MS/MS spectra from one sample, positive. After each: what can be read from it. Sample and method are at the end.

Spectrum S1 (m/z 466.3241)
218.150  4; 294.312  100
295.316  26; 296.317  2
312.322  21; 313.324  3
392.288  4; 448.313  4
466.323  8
C23H49NO6P+; most likely C23H48NO6P as [M+H]+. No structure assigned. Likely class: Glycerophospholipids. Estimated probability 0.98. Eluted at 7.7 min.
Assigned peaks: 466.323 C23H49NO6P+ (precursor); 448.313 C23H47NO5P+ (H2O lost); 392.288 C20H43NO4P+ (C3H6O2 lost); 312.322 C20H42NO+ (C3H7O5P lost); 294.312 C20H40N+ (C3H9O6P lost)
Structure candidates for C23H48NO6P [M+H]+, most likely first: CCCCCCCCC=CCCCCCCCCNCCOP(=O)(O)OCC(O)CO (in silico): 9%; none of these: 91%

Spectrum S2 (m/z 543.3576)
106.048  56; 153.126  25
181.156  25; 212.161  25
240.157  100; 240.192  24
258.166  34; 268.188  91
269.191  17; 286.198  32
C28H51N2O8+; most likely C28H50N2O8 as [M+H]+. No structure assigned. Estimated probability 1.00. Eluted at 7.4 min.
Assigned peaks: 286.198 C15H28NO4+; 268.188 C15H26NO3+; 258.166 C13H24NO4+; 240.192 C14H26NO2+; 240.157 C13H22NO3+; 212.161 C12H22NO2+; 181.156 C12H21O+; 153.126 C10H17O+; 106.048 C3H8NO3+
Structure candidates for C28H50N2O8 [M+H]+, most likely first: Serratamolide C, CCCCCCCCCC1CC(=O)NC(CO)C(=O)OC(CCCCCCC)CC(=O)NC(CO)C(=O)O1: 47%; none of these: 53%

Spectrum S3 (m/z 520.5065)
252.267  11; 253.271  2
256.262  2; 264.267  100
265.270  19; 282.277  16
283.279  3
Level 3: Cer 18:1;O2/16:0 | C34H67NO3 | [M+H-H2O]+. Eluted at 11.3 min.
Assigned peaks: 282.277 C18H36NO+; 264.267 C18H34N+; 252.267 C17H34N+

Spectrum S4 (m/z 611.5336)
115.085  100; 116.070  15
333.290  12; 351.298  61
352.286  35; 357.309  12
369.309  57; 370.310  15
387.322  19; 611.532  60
C36H71N2O5+; most likely C36H70N2O5 as [M+H]+. No structure assigned. Likely class: Carboxylic acids and derivatives. Estimated probability 0.98. Eluted at 11.4 min.
Assigned peaks: 611.532 C36H71N2O5+ (precursor); 387.322 C21H43N2O4+; 369.309 C21H41N2O3+; 357.309 C20H41N2O3+; 351.298 C21H39N2O2+; 333.290 C21H37N2O+; 116.070 C5H10NO2+; 115.085 C5H11N2O+
Structure candidates for C36H70N2O5 [M+H]+, most likely first: CCCCCCCCCCCCCC(CC(=O)NC(CCCN)C(=O)O)OC(=O)CCCCCCCCCCCC(C)C (in silico): 8%; CCCCCCCCCCCCCCC(=O)OC(CCCCCCCCCCCCC)CC(=O)NC(CCCN)C(=O)O (in silico): 3%; CC(C)CCCCCCCCCCCC(=O)OC(CCCCCCCCCCC(C)C)CC(=O)NC(CCCN)C(=O)O (in silico): 3%; none of these: 86%

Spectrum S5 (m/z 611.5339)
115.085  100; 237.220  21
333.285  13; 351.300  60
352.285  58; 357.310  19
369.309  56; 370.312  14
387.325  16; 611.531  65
C36H71N2O5+; most likely C36H70N2O5 as [M+H]+. No structure assigned. Likely class: Carboxylic acids and derivatives. Estimated probability 0.97. Eluted at 12.0 min.
Assigned peaks: 611.531 C36H71N2O5+ (precursor); 369.309 C21H41N2O3+; 357.310 C20H41N2O3+; 351.300 C21H39N2O2+; 333.285 C21H37N2O+; 237.220 C16H29O+; 115.085 C5H11N2O+
Structure candidates for C36H70N2O5 [M+H]+, most likely first: CCCCCCCCCCCCCC(CC(=O)NC(CCCN)C(=O)O)OC(=O)CCCCCCCCCCCC(C)C (in silico): 8%; CCCCCCCCCCCCCCC(=O)OC(CCCCCCCCCCCCC)CC(=O)NC(CCCN)C(=O)O (in silico): 3%; CC(C)CCCCCCCCCCCC(=O)OC(CCCCCCCCCCC(C)C)CC(=O)NC(CCCN)C(=O)O (in silico): 3%; none of these: 86%

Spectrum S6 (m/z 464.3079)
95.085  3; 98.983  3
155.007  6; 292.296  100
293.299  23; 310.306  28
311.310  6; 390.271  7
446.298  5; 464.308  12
Ion formula C23H47NO6P+; adduct and structure open. Likely class: Glycerophospholipids. Estimated probability 1.00. Eluted at 7.3 min.
Assigned peaks: 464.308 C23H47NO6P+ (precursor); 446.298 C23H45NO5P+ (H2O lost); 390.271 C20H41NO4P+ (C3H6O2 lost); 310.306 C20H40NO+ (C3H7O5P lost); 292.296 C20H38N+ (C3H9O6P lost); 155.007 C3H8O5P+

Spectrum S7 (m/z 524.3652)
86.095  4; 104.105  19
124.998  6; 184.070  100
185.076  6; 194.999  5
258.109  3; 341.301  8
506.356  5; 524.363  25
Lipid: LPC 18:0 (C26H54NO7P, [M+H]+). Eluted at 7.7 min.
Assigned peaks: 524.363 C26H55NO7P+ (precursor); 506.356 C26H53NO6P+ (H2O lost); 341.301 C21H41O3+ (C5H14NO4P lost); 184.070 C5H15NO4P+; 124.998 C2H6O4P+; 104.105 C5H14NO+

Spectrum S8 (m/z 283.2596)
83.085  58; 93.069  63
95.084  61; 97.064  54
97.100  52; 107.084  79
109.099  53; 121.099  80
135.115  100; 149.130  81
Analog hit: Lactobacillic acid | CCCCCCC1CC1CCCCCCCCCC(=O)O | [M+H]+ | delta -14.0157 | -CH2. So [M+H]+ of C18H34O2. Suggests one CH2 fewer (demethylated form or lower homolog). The link is tentative. Eluted at 7.6 min.
Assigned peaks: 149.130 C11H17+ (C7H18O2 lost); 135.115 C10H15+ (C8H20O2 lost); 121.099 C9H13+ (C9H22O2 lost); 109.099 C8H13+ (C10H22O2 lost); 107.084 C8H11+ (C10H24O2 lost); 97.100 C7H13+ (C11H22O2 lost); 97.064 C6H9O+ (C12H26O lost); 95.084 C7H11+ (C11H24O2 lost); 93.069 C7H9+ (C11H26O2 lost); 83.085 C6H11+

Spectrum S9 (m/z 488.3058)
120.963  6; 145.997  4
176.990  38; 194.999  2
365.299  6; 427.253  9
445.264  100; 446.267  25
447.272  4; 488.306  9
Ion formula C23H48NNaO6P+; adduct and structure open. Likely class: Glycerophospholipids. Estimated probability 0.99. Eluted at 7.8 min.
Assigned peaks: 488.306 C23H48NNaO6P+ (precursor); 445.264 C21H43NaO6P+ (C2H5N lost); 427.253 C21H41NaO5P+ (C2H7NO lost); 365.299 C21H42NaO3+ (C2H6NO3P lost); 176.990 C3H7NaO5P+

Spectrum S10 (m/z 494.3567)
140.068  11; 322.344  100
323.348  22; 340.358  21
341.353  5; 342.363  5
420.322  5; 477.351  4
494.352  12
Lipid LPE O-20:1 (C25H52NO6P, [M+H]+), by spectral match. Compound class: ether lysophosphatidylethanolamine. Eluted at 8.5 min.
Assigned peaks: 494.352 C25H53NO6P+ (precursor); 420.322 C22H47NO4P+ (C3H6O2 lost); 340.358 C22H46NO+ (C3H7O5P lost); 322.344 C22H44N+ (C3H9O6P lost)

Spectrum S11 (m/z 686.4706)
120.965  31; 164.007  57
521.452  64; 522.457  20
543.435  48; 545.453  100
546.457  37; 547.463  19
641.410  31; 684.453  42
Lipid: PE 32:3 (C37H68NO8P, [M+H]+). Sum composition; the individual chains are not resolved. Eluted at 10.4 min.
Assigned peaks: 641.410 C35H62O8P+ (C2H7N lost); 545.453 C35H61O4+ (C2H8NO4P lost); 543.435 C35H59O4+ (C2H10NO4P lost); 521.452 C33H61O4+ (C4H8NO4P lost)

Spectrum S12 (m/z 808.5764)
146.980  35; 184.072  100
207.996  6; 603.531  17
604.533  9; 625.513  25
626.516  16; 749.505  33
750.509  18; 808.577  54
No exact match. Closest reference: PC 36:1 ([M+Na]+ 810.5983), shifted by -2.0157 (-H2). Ion C44H84NNaO8P+, neutral C44H84NO8P. Suggests two fewer hydrogens (one more ring or double bond). The scaffold is a hypothesis. Eluted at 9.2 min.
Assigned peaks: 808.577 C44H84NNaO8P+ (precursor); 749.505 C41H75NaO8P+ (C3H9N lost); 146.980 C2H5NaO4P+

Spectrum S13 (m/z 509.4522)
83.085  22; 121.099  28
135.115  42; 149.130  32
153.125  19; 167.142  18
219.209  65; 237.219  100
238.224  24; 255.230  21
Ion formula C32H61O4+; adduct and structure open. Likely class: Fatty Acyls. Estimated probability 1.00. Eluted at 8.4 min.
Assigned peaks: 255.230 C16H31O2+; 237.219 C16H29O+; 219.209 C16H27+; 167.142 C11H19O+; 153.125 C10H17O+; 149.130 C11H17+; 135.115 C10H15+; 121.099 C9H13+; 83.085 C6H11+

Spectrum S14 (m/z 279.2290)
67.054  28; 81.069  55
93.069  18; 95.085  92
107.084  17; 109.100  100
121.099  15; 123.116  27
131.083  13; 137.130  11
Ion formula C18H31O2+; adduct and structure open. Likely class: Fatty Acyls. Estimated probability 1.00. Eluted at 8.2 min.
Assigned peaks: 137.130 C10H17+ (C8H14O2 lost); 131.083 C10H11+ (C8H20O2 lost); 123.116 C9H15+ (C9H16O2 lost); 121.099 C9H13+ (C9H18O2 lost); 109.100 C8H13+ (C10H18O2 lost); 107.084 C8H11+ (C10H20O2 lost); 95.085 C7H11+ (C11H20O2 lost); 93.069 C7H9+ (C11H22O2 lost); 81.069 C6H9+ (C12H22O2 lost); 67.054 C5H7+

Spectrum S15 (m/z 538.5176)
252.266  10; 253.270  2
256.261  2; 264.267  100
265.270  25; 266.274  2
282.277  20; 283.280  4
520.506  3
Lipid: Cer 18:1;O2/16:0 (C34H67NO3, [M+H]+). Eluted at 11.3 min.
Assigned peaks: 282.277 C18H36NO+; 264.267 C18H34N+; 252.266 C17H34N+

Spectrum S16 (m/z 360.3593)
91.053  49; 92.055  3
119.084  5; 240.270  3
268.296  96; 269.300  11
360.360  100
[M]+ of C25H46N: Cetalkonium, CCCCCCCCCCCCCCCC[N+](C)(C)Cc1ccccc1, or an isomer much like it. Likely class: Benzene and substituted derivatives. Estimated probability 0.97. Eluted at 8.3 min.
Assigned peaks: 360.360 C25H46N+ (precursor); 268.296 C18H38N+ (C7H8 lost); 119.084 C9H11+; 91.053 C7H7+
Structure candidates for C25H46N [M]+, most likely first: Cetalkonium, CCCCCCCCCCCCCCCC[N+](C)(C)Cc1ccccc1: 97%; none of these: 3%

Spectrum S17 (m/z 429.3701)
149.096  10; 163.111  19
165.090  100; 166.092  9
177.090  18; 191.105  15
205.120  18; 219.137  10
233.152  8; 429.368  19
Ion formula C29H49O2+; adduct and structure open. Likely class: Prenol lipids. Estimated probability 0.99. Eluted at 10.6 min.
Assigned peaks: 429.368 C29H49O2+ (precursor); 233.152 C15H21O2+ (C14H28 lost); 219.137 C14H19O2+; 205.120 C13H17O2+; 191.105 C12H15O2+; 177.090 C11H13O2+; 165.090 C10H13O2+; 163.111 C11H15O+; 149.096 C10H13O+
Structure candidates, most likely first: Cc1c(C)c2c(c(C)c1O)C=CC(C)(CCCC(C)CCCC(C)CCCC(C)C)O2 as [M+H]+: 12%; Tocopherylquinone, CC1=C(C)C(=O)C(CCC(C)(O)CCCC(C)CCCC(C)CCCC(C)C)=C(C)C1=O as [M+H-H2O]+: 9%; Cc1c(C)c2c(c(C)c1O)CCC(C)(CCCC(C)CCCC(C)CCCC(C)(C)O)O2 as [M+H-H2O]+: 4%; 13-hydroxy-alpha-tocopherol, Cc1c(C)c2c(c(C)c1O)CCC(C)(CCCC(C)CCCC(C)CCCC(C)CO)O2 as [M+H-H2O]+: 3%; none of these: 72%

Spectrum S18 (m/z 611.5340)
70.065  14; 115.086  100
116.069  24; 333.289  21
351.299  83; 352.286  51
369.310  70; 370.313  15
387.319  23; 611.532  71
C36H71N2O5+; most likely C36H70N2O5 as [M+H]+. No structure assigned. Likely class: Carboxylic acids and derivatives. Estimated probability 0.98. Eluted at 11.5 min.
Assigned peaks: 611.532 C36H71N2O5+ (precursor); 387.319 C21H43N2O4+; 369.310 C21H41N2O3+; 351.299 C21H39N2O2+; 333.289 C21H37N2O+; 116.069 C5H10NO2+; 115.086 C5H11N2O+; 70.065 C4H8N+
Structure candidates for C36H70N2O5 [M+H]+, most likely first: CCCCCCCCCCCCCC(CC(=O)NC(CCCN)C(=O)O)OC(=O)CCCCCCCCCCCC(C)C (in silico): 8%; CCCCCCCCCCCCCCC(=O)OC(CCCCCCCCCCCCC)CC(=O)NC(CCCN)C(=O)O (in silico): 3%; CC(C)CCCCCCCCCCCC(=O)OC(CCCCCCCCCCC(C)C)CC(=O)NC(CCCN)C(=O)O (in silico): 3%; none of these: 86%

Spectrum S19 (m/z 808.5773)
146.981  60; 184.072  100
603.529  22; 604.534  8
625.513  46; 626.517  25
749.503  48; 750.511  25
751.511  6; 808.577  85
Ion formula C44H84NNaO8P+; adduct and structure open. Likely class: Glycerophospholipids. Another ion of the same compound would help confirm this. Estimated probability 0.95. Eluted at 9.5 min.
Assigned peaks: 808.577 C44H84NNaO8P+ (precursor); 751.511 C41H77NaO8P+ (C3H7N lost); 749.503 C41H75NaO8P+ (C3H9N lost); 146.981 C2H5NaO4P+

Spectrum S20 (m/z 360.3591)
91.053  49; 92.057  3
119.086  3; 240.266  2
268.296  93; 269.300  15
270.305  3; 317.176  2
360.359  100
[M]+ of C25H46N: Cetalkonium, CCCCCCCCCCCCCCCC[N+](C)(C)Cc1ccccc1, or an isomer much like it. Likely class: Benzene and substituted derivatives. Estimated probability 0.97. Eluted at 8.2 min.
Assigned peaks: 360.359 C25H46N+ (precursor); 268.296 C18H38N+ (C7H8 lost); 91.053 C7H7+
Structure candidates for C25H46N [M]+, most likely first: Cetalkonium, CCCCCCCCCCCCCCCC[N+](C)(C)Cc1ccccc1: 97%; none of these: 3%

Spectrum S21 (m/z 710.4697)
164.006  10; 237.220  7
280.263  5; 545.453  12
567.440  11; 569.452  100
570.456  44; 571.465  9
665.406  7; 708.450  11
PE 34:5, C39H68NO8P, [M+H]+; phosphatidylethanolamine by its class-specific fragments. Eluted at 9.8 min.
Assigned peaks: 665.406 C37H62O8P+ (C2H7N lost); 571.465 C37H63O4+ (C2H6NO4P lost); 569.452 C37H61O4+ (C2H8NO4P lost); 567.440 C37H59O4+ (C2H10NO4P lost); 545.453 C35H61O4+ (C4H8NO4P lost); 280.263 C18H34NO+; 237.220 C16H29O+

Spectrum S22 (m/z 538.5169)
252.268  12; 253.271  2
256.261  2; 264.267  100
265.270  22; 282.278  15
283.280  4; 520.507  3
[M+H]+ of Cer 18:1;O2/16:0, C34H67NO3 (rule-based lipid annotation). Eluted at 11.3 min.
Assigned peaks: 282.278 C18H36NO+; 264.267 C18H34N+; 252.268 C17H34N+

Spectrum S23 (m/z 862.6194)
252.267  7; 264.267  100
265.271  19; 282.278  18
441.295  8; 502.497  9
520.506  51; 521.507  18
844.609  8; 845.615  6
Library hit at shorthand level: Hex2Cer 18:1;O2/16:0 | C46H87NO13 | [M+H]+. Class: dihexosylceramide. Eluted at 10.1 min.
Assigned peaks: 520.506 C34H66NO2+; 502.497 C34H64NO+; 282.278 C18H36NO+; 264.267 C18H34N+; 252.267 C17H34N+

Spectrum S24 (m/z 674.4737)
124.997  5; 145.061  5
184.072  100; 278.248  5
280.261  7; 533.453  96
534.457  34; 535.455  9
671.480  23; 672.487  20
Ion formula C36H69NO8P+; adduct and structure open. Likely class: Glycerophospholipids. Estimated probability 1.00. Eluted at 10.1 min.
Assigned peaks: 533.453 C34H61O4+ (C2H8NO4P lost); 280.261 C18H34NO+; 278.248 C18H32NO+; 184.072 C5H15NO4P+; 124.997 C2H6O4P+

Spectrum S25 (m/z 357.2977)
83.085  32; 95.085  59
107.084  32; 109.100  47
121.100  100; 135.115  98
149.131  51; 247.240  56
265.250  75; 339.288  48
[M+H]+ of MG 18:1, C21H40O4; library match, given at the level the spectrum supports. Eluted at 8.6 min.
Assigned peaks: 339.288 C21H39O3+ (H2O lost); 265.250 C18H33O+ (C3H8O3 lost); 247.240 C18H31+ (C3H10O4 lost); 149.131 C11H17+; 135.115 C10H15+; 121.100 C9H13+; 109.100 C8H13+; 107.084 C8H11+; 95.085 C7H11+; 83.085 C6H11+

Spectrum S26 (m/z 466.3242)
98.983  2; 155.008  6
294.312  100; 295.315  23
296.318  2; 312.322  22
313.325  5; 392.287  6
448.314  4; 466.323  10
Ion formula C23H49NO6P+; adduct and structure open. Likely class: Glycerophospholipids. Estimated probability 1.00. Eluted at 7.8 min.
Assigned peaks: 466.323 C23H49NO6P+ (precursor); 448.314 C23H47NO5P+ (H2O lost); 392.287 C20H43NO4P+ (C3H6O2 lost); 312.322 C20H42NO+ (C3H7O5P lost); 294.312 C20H40N+ (C3H9O6P lost); 155.008 C3H8O5P+

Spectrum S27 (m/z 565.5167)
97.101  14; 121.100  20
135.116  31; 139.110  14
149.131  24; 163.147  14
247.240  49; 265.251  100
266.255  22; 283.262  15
Ion formula C36H69O4+; adduct and structure open. Likely class: Fatty Acyls. Estimated probability 1.00. Eluted at 9.0 min.
Assigned peaks: 283.262 C18H35O2+; 265.251 C18H33O+; 247.240 C18H31+; 163.147 C12H19+; 149.131 C11H17+; 139.110 C9H15O+; 135.116 C10H15+; 121.100 C9H13+; 97.101 C7H13+

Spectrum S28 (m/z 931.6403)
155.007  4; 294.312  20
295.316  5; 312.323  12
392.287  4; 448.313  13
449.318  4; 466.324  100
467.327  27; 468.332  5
Ion formula C46H97N2O12P2+; adduct and structure open. Estimated probability 0.93. Eluted at 7.8 min.
Assigned peaks: 312.323 C20H42NO+; 294.312 C20H40N+

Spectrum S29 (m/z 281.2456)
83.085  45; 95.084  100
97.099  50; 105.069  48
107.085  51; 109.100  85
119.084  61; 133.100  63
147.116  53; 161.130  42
Ion formula C18H33O2+; adduct and structure open. Likely class: Fatty Acyls. Estimated probability 1.00. Eluted at 8.6 min.
Assigned peaks: 147.116 C11H15+ (C7H18O2 lost); 133.100 C10H13+ (C8H20O2 lost); 119.084 C9H11+ (C9H22O2 lost); 109.100 C8H13+ (C10H20O2 lost); 107.085 C8H11+ (C10H22O2 lost); 105.069 C8H9+ (C10H24O2 lost); 97.099 C7H13+ (C11H20O2 lost); 95.084 C7H11+ (C11H22O2 lost); 83.085 C6H11+ (C12H22O2 lost)

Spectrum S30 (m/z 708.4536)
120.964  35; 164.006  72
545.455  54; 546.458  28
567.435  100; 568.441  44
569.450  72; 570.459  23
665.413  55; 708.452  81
Ion formula C37H68NNaO8P+; adduct and structure open. Likely class: Glycerophospholipids. Estimated probability 0.93. Eluted at 9.9 min.
Assigned peaks: 708.452 C37H68NNaO8P+ (precursor); 665.413 C35H63NaO8P+ (C2H5N lost); 545.455 C35H61O4+ (C2H7NNaO4P lost); 164.006 C2H8NNaO4P+

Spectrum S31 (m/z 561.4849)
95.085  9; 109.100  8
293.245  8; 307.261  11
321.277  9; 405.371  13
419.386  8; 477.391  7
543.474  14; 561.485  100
Ion formula C36H65O4+; adduct and structure open. Likely class: Fatty Acyls. Estimated probability 0.99. Eluted at 8.6 min.
Assigned peaks: 561.485 C36H65O4+ (precursor); 543.474 C36H63O3+ (H2O lost); 477.391 C30H53O4+ (C6H12 lost); 419.386 C28H51O2+ (C8H14O2 lost); 405.371 C27H49O2+ (C9H16O2 lost); 321.277 C21H37O2+; 307.261 C20H35O2+; 293.245 C19H33O2+; 109.100 C8H13+; 95.085 C7H11+

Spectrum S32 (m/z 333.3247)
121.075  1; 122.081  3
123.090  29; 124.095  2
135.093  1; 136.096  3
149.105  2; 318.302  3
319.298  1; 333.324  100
Ion formula C22H41N2+; adduct and structure open. Estimated probability 0.99. Eluted at 10.7 min.
Assigned peaks: 333.324 C22H41N2+ (precursor); 149.105 C9H13N2+ (C13H28 lost); 123.090 C7H11N2+
Structure candidates for C22H41N2 [M]+, most likely first: N,N-dimethyl-1-pentadecylpyridin-1-ium-4-amine, CCCCCCCCCCCCCCC[n+]1ccc(N(C)C)cc1: 30%; none of these: 70%

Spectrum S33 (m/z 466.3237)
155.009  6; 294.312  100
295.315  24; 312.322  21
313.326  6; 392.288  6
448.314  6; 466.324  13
Ion formula C23H49NO6P+; adduct and structure open. Likely class: Glycerophospholipids. Estimated probability 1.00. Eluted at 7.7 min.
Assigned peaks: 466.324 C23H49NO6P+ (precursor); 448.314 C23H47NO5P+ (H2O lost); 392.288 C20H43NO4P+ (C3H6O2 lost); 312.322 C20H42NO+ (C3H7O5P lost); 294.312 C20H40N+ (C3H9O6P lost); 155.009 C3H8O5P+

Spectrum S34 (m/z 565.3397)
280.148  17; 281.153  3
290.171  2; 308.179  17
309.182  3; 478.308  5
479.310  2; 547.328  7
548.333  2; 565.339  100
C28H50N2NaO8+; most likely C28H50N2O8 as [M+Na]+. No structure assigned. Likely class: Macrolides and analogues. Estimated probability 0.98. Eluted at 7.4 min.
Assigned peaks: 565.339 C28H50N2NaO8+ (precursor); 547.328 C28H48N2NaO7+ (H2O lost); 479.310 C26H43N2O6+ (C2H7NaO2 lost); 308.179 C15H27NNaO4+; 280.148 C13H23NNaO4+
Structure candidates for C28H50N2O8 [M+Na]+, most likely first: Serratamolide C, CCCCCCCCCC1CC(=O)NC(CO)C(=O)OC(CCCCCCC)CC(=O)NC(CO)C(=O)O1: 28%; none of these: 72%

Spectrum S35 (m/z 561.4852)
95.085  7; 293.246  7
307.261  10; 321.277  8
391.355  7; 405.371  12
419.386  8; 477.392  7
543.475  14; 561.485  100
Ion formula C36H65O4+; adduct and structure open. Likely class: Fatty Acyls. Estimated probability 0.99. Eluted at 8.6 min.
Assigned peaks: 561.485 C36H65O4+ (precursor); 543.475 C36H63O3+ (H2O lost); 477.392 C30H53O4+ (C6H12 lost); 419.386 C28H51O2+ (C8H14O2 lost); 405.371 C27H49O2+ (C9H16O2 lost); 391.355 C26H47O2+ (C10H18O2 lost); 321.277 C21H37O2+; 307.261 C20H35O2+; 293.246 C19H33O2+; 95.085 C7H11+

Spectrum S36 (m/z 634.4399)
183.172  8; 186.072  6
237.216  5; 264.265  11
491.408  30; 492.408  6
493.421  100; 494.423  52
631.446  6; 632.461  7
Level 3: PE 28:1 | C33H64NO8P | [M+H]+. Eluted at 9.6 min.
Assigned peaks: 493.421 C31H57O4+ (C2H8NO4P lost); 491.408 C31H55O4+ (C2H10NO4P lost); 264.265 C18H34N+; 183.172 C12H23O+

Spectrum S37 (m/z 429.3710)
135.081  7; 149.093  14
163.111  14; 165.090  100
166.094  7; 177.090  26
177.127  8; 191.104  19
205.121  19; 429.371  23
Ion formula C29H49O2+; adduct and structure open. Estimated probability 0.99. Eluted at 10.6 min.
Assigned peaks: 429.371 C29H49O2+ (precursor); 205.121 C13H17O2+; 191.104 C12H15O2+; 177.127 C12H17O+; 177.090 C11H13O2+; 165.090 C10H13O2+; 163.111 C11H15O+; 149.093 C10H13O+
Structure candidates, most likely first: Cc1c(C)c2c(c(C)c1O)C=CC(C)(CCCC(C)CCCC(C)CCCC(C)C)O2 as [M+H]+: 12%; Tocopherylquinone, CC1=C(C)C(=O)C(CCC(C)(O)CCCC(C)CCCC(C)CCCC(C)C)=C(C)C1=O as [M+H-H2O]+: 9%; Cc1c(C)c2c(c(C)c1O)CCC(C)(CCCC(C)CCCC(C)CCCC(C)(C)O)O2 as [M+H-H2O]+: 4%; 13-hydroxy-alpha-tocopherol, Cc1c(C)c2c(c(C)c1O)CCC(C)(CCCC(C)CCCC(C)CCCC(C)CO)O2 as [M+H-H2O]+: 3%; none of these: 72%

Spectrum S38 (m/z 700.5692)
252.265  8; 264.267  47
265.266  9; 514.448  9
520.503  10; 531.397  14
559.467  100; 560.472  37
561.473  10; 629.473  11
HexCer 18:1;O2/16:0, C40H77NO8, [M+H]+; hexosylceramide by its class-specific fragments. Double-bond positions are not determined. Eluted at 10.5 min.
Assigned peaks: 520.503 C34H66NO2+ (C6H12O6 lost); 264.267 C18H34N+; 252.265 C17H34N+

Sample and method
Source given for the study: food metagenome
Instrument: maXis
Extract: ethanol
Method: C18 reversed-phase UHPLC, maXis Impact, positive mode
Material: turkey
Data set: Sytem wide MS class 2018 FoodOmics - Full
